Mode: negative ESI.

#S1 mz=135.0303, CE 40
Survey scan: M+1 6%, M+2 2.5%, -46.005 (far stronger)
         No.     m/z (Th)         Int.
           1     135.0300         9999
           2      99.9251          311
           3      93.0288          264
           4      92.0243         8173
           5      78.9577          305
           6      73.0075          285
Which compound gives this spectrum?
The ion is C5H3N4O-. (p = 0.92). RT = 123 s.
Assigned peaks: 92.0243 C4H2N3-; 135.0300 precursor

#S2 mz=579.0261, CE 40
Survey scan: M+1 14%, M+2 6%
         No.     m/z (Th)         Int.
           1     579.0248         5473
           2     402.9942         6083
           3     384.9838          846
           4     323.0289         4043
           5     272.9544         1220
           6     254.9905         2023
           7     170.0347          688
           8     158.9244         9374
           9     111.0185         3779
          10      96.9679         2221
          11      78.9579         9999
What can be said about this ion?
The ion is C15H21N2O18P2-. Likely class: Pyrimidine nucleotides. (p = 0.99). RT = 124 s.
Assigned peaks: 78.9579 O3P-; 111.0185 C4H3N2O2-; 254.9905 C6H8O9P-; 323.0289 C7H17O10P2-; 579.0248 precursor

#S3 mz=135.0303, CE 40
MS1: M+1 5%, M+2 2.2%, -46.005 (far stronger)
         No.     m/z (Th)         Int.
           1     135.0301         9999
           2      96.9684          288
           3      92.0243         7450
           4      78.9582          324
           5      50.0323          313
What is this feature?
The ion is C5H3N4O-. (p = 0.92). RT = 126 s.
Assigned peaks: 92.0243 C4H2N3-; 135.0301 precursor

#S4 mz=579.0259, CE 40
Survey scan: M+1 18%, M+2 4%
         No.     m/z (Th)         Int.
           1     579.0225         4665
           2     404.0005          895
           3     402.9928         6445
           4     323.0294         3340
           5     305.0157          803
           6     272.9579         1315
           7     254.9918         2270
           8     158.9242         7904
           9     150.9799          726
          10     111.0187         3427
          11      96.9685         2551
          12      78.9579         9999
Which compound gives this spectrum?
The ion is C15H21N2O18P2-. Likely class: Pyrimidine nucleotides. (p = 0.99). RT = 128 s.
Assigned peaks: 78.9579 O3P-; 96.9685 H2O4P-; 111.0187 C4H3N2O2-; 150.9799 C3H4O5P-; 305.0157 C9H10N2O8P-; 402.9928 C9H13N2O12P2-; 404.0005 C13H11NO12P-; 579.0225 precursor

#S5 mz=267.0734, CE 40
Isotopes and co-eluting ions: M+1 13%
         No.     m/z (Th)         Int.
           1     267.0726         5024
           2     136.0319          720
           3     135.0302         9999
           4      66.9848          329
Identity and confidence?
Ion C10H11N4O5-, likely [M-H]- of C10H12N4O5; structure open. (p = 0.92). RT = 129 s.
Structure candidates for C10H12N4O5 [M-H]-, most likely first: Inosine, O=c1nc[nH]c2c1ncn2C1OC(CO)C(O)C1O: 38%; Allopurinol riboside, OCC1OC(n2ncc3c(O)ncnc32)C(O)C1O: 12%; O=c1c2[nH]cnc2ncn1C1OC(CO)C(O)C1O: 4%; not listed: 46%
Assigned peaks: 135.0302 C5H3N4O-; 267.0726 precursor

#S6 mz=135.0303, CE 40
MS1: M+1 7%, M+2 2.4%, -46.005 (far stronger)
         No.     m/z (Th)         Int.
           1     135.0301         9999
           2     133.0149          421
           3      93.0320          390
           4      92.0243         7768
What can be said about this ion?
The ion is C5H3N4O-. Likely class: Imidazopyrimidines. (p = 1.00). RT = 129 s.
Assigned peaks: 92.0243 C4H2N3-; 135.0301 precursor

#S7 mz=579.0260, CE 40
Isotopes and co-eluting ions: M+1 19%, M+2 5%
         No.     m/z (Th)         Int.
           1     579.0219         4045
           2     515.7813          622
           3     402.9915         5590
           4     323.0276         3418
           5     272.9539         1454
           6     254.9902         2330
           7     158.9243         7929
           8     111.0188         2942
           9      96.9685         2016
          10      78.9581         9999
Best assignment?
[M-H]- of Uridine 5'-diphosphoglucuronic acid (C15H22N2O18P2); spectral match. c1cc(O)nc(=O)n1C1OC(COP(=O)(O)OP(=O)(O)OC2OC(C(=O)O)C(O)C(O)C2O)C(O)C1O Stereochemistry is not determined. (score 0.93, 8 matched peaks). RT = 131 s.
Assigned peaks: 78.9581 O3P-; 96.9685 H2O4P-; 111.0188 C4H3N2O2-; 254.9902 C6H8O9P-; 402.9915 C9H13N2O12P2-; 579.0219 precursor

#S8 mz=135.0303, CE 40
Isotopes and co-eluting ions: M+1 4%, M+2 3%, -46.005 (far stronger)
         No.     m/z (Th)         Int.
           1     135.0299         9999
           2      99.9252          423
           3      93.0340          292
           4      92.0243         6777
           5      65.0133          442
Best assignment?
The ion is C5H3N4O-. (p = 0.92). RT = 132 s.
Assigned peaks: 65.0133 C3HN2-; 92.0243 C4H2N3-; 135.0299 precursor

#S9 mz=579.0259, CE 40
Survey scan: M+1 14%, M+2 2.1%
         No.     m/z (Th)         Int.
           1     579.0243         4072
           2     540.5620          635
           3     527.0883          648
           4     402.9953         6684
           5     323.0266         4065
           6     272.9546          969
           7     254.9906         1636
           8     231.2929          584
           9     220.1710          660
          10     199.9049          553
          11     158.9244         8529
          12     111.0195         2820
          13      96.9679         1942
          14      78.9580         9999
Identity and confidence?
Uridine 5'-diphosphoglucuronic acid, C15H22N2O18P2, [M-H]-, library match (level 2). SMILES O=C(O)C1OC(OP(=O)(O)OP(=O)(O)OCC2OC(n3ccc(O)nc3=O)C(O)C2O)C(O)C(O)C1O Stereochemistry is not determined. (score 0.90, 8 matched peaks). RT = 134 s.
Assigned peaks: 78.9580 O3P-; 111.0195 C4H3N2O2-; 323.0266 C9H12N2O9P-; 402.9953 C14H13O10P2-; 579.0243 precursor

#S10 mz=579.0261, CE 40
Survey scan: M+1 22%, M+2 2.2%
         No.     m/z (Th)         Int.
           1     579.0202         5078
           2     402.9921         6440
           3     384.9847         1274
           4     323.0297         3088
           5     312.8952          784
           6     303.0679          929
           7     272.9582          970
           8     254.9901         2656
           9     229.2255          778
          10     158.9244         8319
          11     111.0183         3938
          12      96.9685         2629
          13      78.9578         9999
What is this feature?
The ion is C15H21N2O18P2-. Likely class: Pyrimidine nucleotides. (p = 0.99). RT = 137 s.
Assigned peaks: 78.9578 O3P-; 96.9685 H2O4P-; 111.0183 C4H3N2O2-; 254.9901 C6H8O9P-; 323.0297 C14H12O7P-; 402.9921 C9H13N2O12P2-; 579.0202 precursor

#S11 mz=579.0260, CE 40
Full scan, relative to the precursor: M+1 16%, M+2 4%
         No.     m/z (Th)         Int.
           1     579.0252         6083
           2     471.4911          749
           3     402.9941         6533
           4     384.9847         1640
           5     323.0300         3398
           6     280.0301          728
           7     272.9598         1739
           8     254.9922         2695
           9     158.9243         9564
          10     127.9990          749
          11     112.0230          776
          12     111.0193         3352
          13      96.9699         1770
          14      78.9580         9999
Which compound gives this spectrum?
Uridine 5'-diphosphoglucuronic acid, C15H22N2O18P2, [M-H]-, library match (level 2). SMILES O=C(O)C1OC(OP(=O)(O)OP(=O)(O)OCC2OC(n3ccc(O)nc3=O)C(O)C2O)C(O)C(O)C1O Regioisomers cannot be ruled out by MS2. Class: Nucleosides, nucleotides, and analogues > Pyrimidine nucleotides. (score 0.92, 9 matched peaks). RT = 141 s.
Assigned peaks: 78.9580 O3P-; 96.9699 H2O4P-; 111.0193 C4H3N2O2-; 323.0300 C14H12O7P-; 384.9847 C14H11O9P2-; 579.0252 precursor

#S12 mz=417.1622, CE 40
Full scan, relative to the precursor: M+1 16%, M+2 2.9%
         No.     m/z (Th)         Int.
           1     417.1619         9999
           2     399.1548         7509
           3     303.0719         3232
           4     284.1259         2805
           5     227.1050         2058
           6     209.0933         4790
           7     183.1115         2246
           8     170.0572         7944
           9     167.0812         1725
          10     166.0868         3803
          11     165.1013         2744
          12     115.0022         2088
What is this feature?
Ion C16H25N4O9-, likely [M-H]- of C16H26N4O9; structure open. Likely class: Polypeptides. (p = 0.96). RT = 141 s.
Assigned peaks: 115.0022 C4H3O4-; 166.0868 C9H12NO2-; 167.0812 C8H11N2O2-; 170.0572 C8H10O4-•; 227.1050 C13H13N3O-•; 284.1259 C15H16N4O2-•; 303.0719 C13H11N4O5-; 417.1619 precursor

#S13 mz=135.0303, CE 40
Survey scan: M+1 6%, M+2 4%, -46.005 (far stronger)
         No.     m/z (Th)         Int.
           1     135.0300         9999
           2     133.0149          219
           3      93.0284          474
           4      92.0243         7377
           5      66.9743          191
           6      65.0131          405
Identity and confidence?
The ion is C5H3N4O-. Likely class: Imidazopyrimidines. (p = 1.00). RT = 141 s.
Assigned peaks: 92.0243 C4H2N3-; 135.0300 precursor

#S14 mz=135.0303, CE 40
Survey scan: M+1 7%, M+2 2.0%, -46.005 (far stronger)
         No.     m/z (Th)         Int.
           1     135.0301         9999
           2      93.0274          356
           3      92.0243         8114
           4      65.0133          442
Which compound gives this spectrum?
The ion is C5H3N4O-. Likely class: Imidazopyrimidines. (p = 1.00). RT = 145 s.
Assigned peaks: 65.0133 C3HN2-; 92.0243 C4H2N3-; 135.0301 precursor

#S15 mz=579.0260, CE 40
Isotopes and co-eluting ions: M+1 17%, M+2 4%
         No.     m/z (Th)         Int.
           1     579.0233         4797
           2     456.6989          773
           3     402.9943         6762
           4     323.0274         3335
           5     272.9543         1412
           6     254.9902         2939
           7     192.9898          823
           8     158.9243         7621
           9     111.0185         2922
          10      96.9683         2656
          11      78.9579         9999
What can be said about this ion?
The ion is C15H21N2O18P2-. Likely class: Pyrimidine nucleotides. (p = 0.99). RT = 147 s.
Assigned peaks: 78.9579 O3P-; 96.9683 H2O4P-; 111.0185 C4H3N2O2-; 192.9898 C5H6O6P-; 254.9902 C6H8O9P-; 579.0233 precursor

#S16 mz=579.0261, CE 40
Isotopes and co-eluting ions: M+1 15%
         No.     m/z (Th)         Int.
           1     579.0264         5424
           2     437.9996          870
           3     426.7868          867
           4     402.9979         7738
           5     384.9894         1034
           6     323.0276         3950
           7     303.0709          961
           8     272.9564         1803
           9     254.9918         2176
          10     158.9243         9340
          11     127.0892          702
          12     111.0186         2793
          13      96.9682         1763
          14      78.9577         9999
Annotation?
The ion is C15H21N2O18P2-. (p = 0.99). RT = 150 s.
Assigned peaks: 78.9577 O3P-; 96.9682 H2O4P-; 111.0186 C4H3N2O2-; 303.0709 C12H15O9-; 384.9894 C9H10N2O13P-; 579.0264 precursor

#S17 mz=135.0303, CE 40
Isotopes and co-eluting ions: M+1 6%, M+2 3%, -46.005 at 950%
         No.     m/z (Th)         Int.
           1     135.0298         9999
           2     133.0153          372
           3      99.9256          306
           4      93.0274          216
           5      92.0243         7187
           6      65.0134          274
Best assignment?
The ion is C5H3N4O-. (p = 0.92). RT = 154 s.
Assigned peaks: 92.0243 C4H2N3-; 135.0298 precursor

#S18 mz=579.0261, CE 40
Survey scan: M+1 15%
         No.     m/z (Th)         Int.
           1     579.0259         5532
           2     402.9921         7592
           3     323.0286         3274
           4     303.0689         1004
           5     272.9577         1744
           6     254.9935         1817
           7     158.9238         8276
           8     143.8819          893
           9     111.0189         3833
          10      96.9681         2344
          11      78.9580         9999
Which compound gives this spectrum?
Uridine 5'-diphosphoglucuronic acid, C15H22N2O18P2, [M-H]-, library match (level 2). SMILES O=C(O)C1OC(OP(=O)(O)OP(=O)(O)OCC2OC(n3ccc(O)nc3=O)C(O)C2O)C(O)C(O)C1O Stereochemistry is not determined. Belongs to Pyrimidine nucleotides. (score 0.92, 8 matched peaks). RT = 157 s.
Assigned peaks: 78.9580 O3P-; 96.9681 H2O4P-; 111.0189 C4H3N2O2-; 323.0286 C7H17O10P2-; 402.9921 C9H13N2O12P2-; 579.0259 precursor

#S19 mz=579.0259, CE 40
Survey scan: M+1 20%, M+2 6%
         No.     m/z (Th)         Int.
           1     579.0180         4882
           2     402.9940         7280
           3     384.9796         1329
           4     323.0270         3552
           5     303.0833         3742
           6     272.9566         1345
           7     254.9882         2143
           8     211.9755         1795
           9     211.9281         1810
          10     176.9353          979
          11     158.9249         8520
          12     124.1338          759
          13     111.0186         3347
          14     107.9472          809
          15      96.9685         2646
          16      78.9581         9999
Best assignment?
[M-H]-, C15H22N2O18P2, O=C(O)C1OC(OP(=O)(O)OP(=O)(O)OCC2OC(n3ccc(O)nc3=O)C(O)C2O)C(O)C(O)C1O, Uridine 5'-diphosphoglucuronic acid [level 2] Regioisomers cannot be ruled out by MS2. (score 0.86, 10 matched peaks). RT = 160 s.
Assigned peaks: 78.9581 O3P-; 96.9685 H2O4P-; 111.0186 C4H3N2O2-; 323.0270 C9H12N2O9P-; 384.9796 C10H10O14P-; 402.9940 C9H13N2O12P2-; 579.0180 precursor

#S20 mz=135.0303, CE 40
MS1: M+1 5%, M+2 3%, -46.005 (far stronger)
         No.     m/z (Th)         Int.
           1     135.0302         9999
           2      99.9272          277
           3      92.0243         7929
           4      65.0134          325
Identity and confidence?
The ion is C5H3N4O-. (p = 0.92). RT = 163 s.
Assigned peaks: 65.0134 C3HN2-; 92.0243 C4H2N3-; 135.0302 precursor

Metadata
Source: Homo sapiens
Instrument: Thermo Q Exactive HF-X Orbitrap
Study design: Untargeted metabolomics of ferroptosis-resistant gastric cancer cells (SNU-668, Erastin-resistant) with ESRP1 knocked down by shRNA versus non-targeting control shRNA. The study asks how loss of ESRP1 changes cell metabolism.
Method: negative ion mode
Genotype: ESRP1 knockdown (shRNA)
Material: gastric cancer cells
Strain: SNU-668 Erastin-resistant
This injection: treatment: Knockout
Data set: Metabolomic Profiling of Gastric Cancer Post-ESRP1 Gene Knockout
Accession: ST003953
